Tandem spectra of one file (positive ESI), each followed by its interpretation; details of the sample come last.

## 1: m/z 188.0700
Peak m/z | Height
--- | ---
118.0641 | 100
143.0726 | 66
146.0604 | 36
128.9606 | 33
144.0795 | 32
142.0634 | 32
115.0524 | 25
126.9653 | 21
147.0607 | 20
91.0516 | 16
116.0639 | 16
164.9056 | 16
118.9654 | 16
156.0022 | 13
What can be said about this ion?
Composition C11H10NO2+; not identified further. RT = 54 s.
Peak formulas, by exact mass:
m/z 146.0604 C9H8NO+ (C2H2O lost)
m/z 144.0795 C10H10N+ (CO2 lost)
m/z 142.0634 C10H8N+ (CH2O2 lost)
m/z 118.0641 C8H8N+ (C3H2O2 lost)

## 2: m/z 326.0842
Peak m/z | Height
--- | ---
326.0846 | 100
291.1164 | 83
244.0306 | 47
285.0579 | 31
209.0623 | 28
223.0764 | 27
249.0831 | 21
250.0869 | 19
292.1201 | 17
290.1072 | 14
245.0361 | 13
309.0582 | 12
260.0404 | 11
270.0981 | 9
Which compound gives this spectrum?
Composition C18H14ClFN3+; not identified further. Likely class: Benzodiazepines. RT = 299 s.
Peak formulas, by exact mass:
m/z 326.0846 precursor
m/z 309.0582 C18H11ClFN2+ (NH3 lost)
m/z 290.1072 C18H13FN3+ (HCl lost)
m/z 285.0579 C16H11ClFN2+ (C2H3N lost)
m/z 249.0831 C16H10FN2+ (C2H4ClN lost)
m/z 244.0306 C14H8ClFN+ (C4H6N2 lost)

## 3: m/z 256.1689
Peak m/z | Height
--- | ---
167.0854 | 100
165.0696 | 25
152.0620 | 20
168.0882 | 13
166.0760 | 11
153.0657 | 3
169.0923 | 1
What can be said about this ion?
Composition C17H22NO+; not identified further. Likely class: Benzene and substituted derivatives. RT = 309 s.
Peak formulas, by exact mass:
m/z 167.0854 C13H11+ (C4H11NO lost)

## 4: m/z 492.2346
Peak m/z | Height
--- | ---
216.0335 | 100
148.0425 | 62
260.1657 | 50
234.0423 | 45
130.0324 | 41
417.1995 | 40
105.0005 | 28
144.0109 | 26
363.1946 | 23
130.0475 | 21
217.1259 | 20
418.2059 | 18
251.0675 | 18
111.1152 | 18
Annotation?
Ion C21H38N3O8S+, likely [M+H]+ of C21H37N3O8S; structure open. Likely class: Carboxylic acids and derivatives. RT = 363 s.
Peak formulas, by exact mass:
m/z 363.1946 C16H31N2O5S+
m/z 234.0423 C8H12NO5S+
m/z 217.1259 C11H21O2S+
m/z 216.0335 C8H10NO4S+
m/z 148.0425 C5H10NO2S+
m/z 144.0109 C5H6NO2S+
m/z 130.0324 C5H8NOS+
m/z 111.1152 C8H15+
m/z 105.0005 C3H5O2S+
Ranked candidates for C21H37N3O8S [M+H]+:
CCCCCCCCOC(=O)CCSCC(NC(=O)CCC(N)C(=O)O)C(=O)NCC(=O)O (in silico): 11%
CCCCC(CC)COC(=O)CCSCC(NC(=O)CCC(N)C(=O)O)C(=O)NCC(=O)O (in silico): 6%
other: 83%

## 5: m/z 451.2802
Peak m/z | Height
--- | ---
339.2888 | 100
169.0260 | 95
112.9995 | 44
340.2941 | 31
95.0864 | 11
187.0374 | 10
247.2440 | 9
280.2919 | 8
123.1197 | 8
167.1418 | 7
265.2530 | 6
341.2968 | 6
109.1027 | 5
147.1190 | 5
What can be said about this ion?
Ion C22H44O7P+, likely [M+H]+ of C22H43O7P; structure open. Likely class: Glycerophospholipids. RT = 589 s.
Peak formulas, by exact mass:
m/z 339.2888 C21H39O3+
m/z 265.2530 C18H33O+
m/z 169.0260 C4H10O5P+
m/z 167.1418 C11H19O+
m/z 112.9995 CH6O4P+
m/z 95.0864 C7H11+
Ranked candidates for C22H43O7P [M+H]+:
CCCCCCCCC=CCCCCCCCC(=O)OCC(O)COP(=O)(O)OC: 61%
CCCCCCCCC=CCCCCCCCC(=O)OC(CO)COP(=O)(O)OC: 8%
other: 31%

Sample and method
Organism or sample type: Homo sapiens
MS platform: maXis
Sample: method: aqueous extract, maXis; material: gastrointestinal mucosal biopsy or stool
Project: Human dataset
Accession: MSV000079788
